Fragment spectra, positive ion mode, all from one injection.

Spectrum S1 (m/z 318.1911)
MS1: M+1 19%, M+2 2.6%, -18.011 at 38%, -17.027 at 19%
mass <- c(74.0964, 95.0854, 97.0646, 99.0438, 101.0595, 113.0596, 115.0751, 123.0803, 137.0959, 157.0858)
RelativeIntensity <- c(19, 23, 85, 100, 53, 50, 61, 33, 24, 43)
ion <- c(NA, "C7H11+", "C6H9O+", "C5H7O2+", "C5H9O2+", "C6H9O2+", "C6H11O2+", "C8H11O+", "C9H13O+", "C8H13O3+")
Result: Ion formula C15H28NO6+; adduct and structure open. RT 13.4 min. CE 30.

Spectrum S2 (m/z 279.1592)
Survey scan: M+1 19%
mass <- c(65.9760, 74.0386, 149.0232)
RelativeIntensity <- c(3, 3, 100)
ion <- c(NA, NA, "C8H5O3+")
Result: Ion formula C16H23O4+; adduct and structure open. RT 13.4 min. CE 30.
Possible structures for C16H22O4 [M+H]+ (probability): Dibutyl phthalate, CCCCOC(=O)c1ccccc1C(=O)OCCCC 26% | Octyl hydrogen phthalate, CCCCCCCCOC(=O)c1ccccc1C(=O)O 5% | Diisobutyl phthalate, CC(C)COC(=O)c1ccccc1C(=O)OCC(C)C 5% | none of these 64%

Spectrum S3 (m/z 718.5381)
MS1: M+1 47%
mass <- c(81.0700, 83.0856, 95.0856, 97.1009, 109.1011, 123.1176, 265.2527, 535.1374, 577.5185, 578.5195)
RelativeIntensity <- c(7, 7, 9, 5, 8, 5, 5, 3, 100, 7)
ion <- c("C6H9+", "C6H11+", "C7H11+", "C7H13+", "C8H13+", "C9H15+", "C18H33O+", NA, "C37H69O4+", NA)
Result: [M+H]+ of PE 34:1, C39H76NO8P (rule-based lipid annotation). Only the total of carbons and double bonds is known. RT 13.4 min. CE 30.

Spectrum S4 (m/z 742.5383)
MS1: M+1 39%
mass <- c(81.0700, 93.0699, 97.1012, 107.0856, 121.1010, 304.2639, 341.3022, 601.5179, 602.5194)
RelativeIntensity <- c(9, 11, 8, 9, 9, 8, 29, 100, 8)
ion <- c("C6H9+", "C7H9+", "C7H13+", "C8H11+", "C9H13+", "C20H34NO+", NA, "C39H69O4+", NA)
Result: PE 36:3, C41H76NO8P, [M+H]+; phosphatidylethanolamine by its class-specific fragments. RT 13.4 min. CE 30.

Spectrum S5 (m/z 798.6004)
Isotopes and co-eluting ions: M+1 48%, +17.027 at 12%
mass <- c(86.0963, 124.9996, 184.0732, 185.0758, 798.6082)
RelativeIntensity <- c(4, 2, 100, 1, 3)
ion <- c(NA, NA, "C5H15NO4P+", NA, "precursor")
Result: Best ion formula, uncertain: C45H85NO8P+. RT 13.4 min. CE 30.

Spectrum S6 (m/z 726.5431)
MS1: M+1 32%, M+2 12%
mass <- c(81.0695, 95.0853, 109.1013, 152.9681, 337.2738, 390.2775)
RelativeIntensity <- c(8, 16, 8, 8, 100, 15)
ion <- c("C6H9+", "C7H11+", "C8H13+", NA, "C21H37O3+", "C27H36NO+")
Result: C41H77NO7P+; most likely C41H76NO7P as [M+H]+. No structure assigned. RT 13.4 min. CE 30.

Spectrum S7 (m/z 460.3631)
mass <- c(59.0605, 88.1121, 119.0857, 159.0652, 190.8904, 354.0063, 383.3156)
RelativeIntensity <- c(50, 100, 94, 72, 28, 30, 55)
ion <- c(NA, NA, "C9H11+", "C7H11O4+", NA, NA, "C23H43O4+ loss of C2H7NO2")
Result: Ion formula C25H50NO6+; adduct and structure open. RT 13.4 min. CE 30.

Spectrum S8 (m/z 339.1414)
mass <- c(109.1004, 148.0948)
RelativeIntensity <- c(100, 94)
ion <- c("C8H13+", NA)
Result: Ion formula C15H24NaO7+; adduct and structure open. Another ion of the same compound would help confirm this. RT 13.4 min. CE 30.

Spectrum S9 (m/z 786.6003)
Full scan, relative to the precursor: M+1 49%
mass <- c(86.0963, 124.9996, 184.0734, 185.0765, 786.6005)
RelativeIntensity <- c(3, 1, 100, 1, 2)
ion <- c(NA, NA, "C5H15NO4P+", NA, "precursor")
Result: Ion formula C44H85NO8P+; adduct and structure open. Likely class: Glycerophospholipids. RT 13.4 min. CE 30.

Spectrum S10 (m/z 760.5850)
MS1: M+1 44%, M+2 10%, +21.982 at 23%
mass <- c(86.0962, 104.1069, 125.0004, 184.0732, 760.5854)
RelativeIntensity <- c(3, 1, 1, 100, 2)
ion <- c(NA, NA, NA, "C5H15NO4P+", "precursor")
Result: C42H83NO8P+; most likely C42H82NO8P as [M+H]+. No structure assigned. Likely class: Glycerophospholipids. RT 13.4 min. CE 30.

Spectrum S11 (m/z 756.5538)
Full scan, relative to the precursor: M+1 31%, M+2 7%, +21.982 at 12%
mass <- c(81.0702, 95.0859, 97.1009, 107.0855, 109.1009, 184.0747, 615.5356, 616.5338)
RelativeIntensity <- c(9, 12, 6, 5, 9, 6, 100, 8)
ion <- c("C6H9+", "C7H11+", "C7H13+", "C8H11+", "C8H13+", "C12H10NO+", NA, NA)
Result: Ion formula C42H79NO8P+; adduct and structure open. RT 13.4 min. CE 30.

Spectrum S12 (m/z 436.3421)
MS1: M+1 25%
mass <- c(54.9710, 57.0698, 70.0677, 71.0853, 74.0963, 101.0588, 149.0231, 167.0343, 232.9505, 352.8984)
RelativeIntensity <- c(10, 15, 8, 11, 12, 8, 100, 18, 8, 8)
ion <- c(NA, "C4H9+", NA, "C5H11+", NA, "C5H9O2+", "C8H5O3+", "C8H7O4+", NA, NA)
Result: C26H46NO4+; most likely C26H42O4 as [M+NH4]+. No structure assigned. Likely class: Benzene and substituted derivatives. RT 13.5 min. CE 30.

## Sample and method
Species: Caenorhabditis elegans
Instrument: Thermo Orbitrap ID-X Tribrid
Method: positive mode lipidomics, C18
Material: whole worms (day 1 adults)
Medium: NGM plates with OP50, 51 mM NaCl
Genotype: osm-8(dr170) mutant
Time: day 1 adult
This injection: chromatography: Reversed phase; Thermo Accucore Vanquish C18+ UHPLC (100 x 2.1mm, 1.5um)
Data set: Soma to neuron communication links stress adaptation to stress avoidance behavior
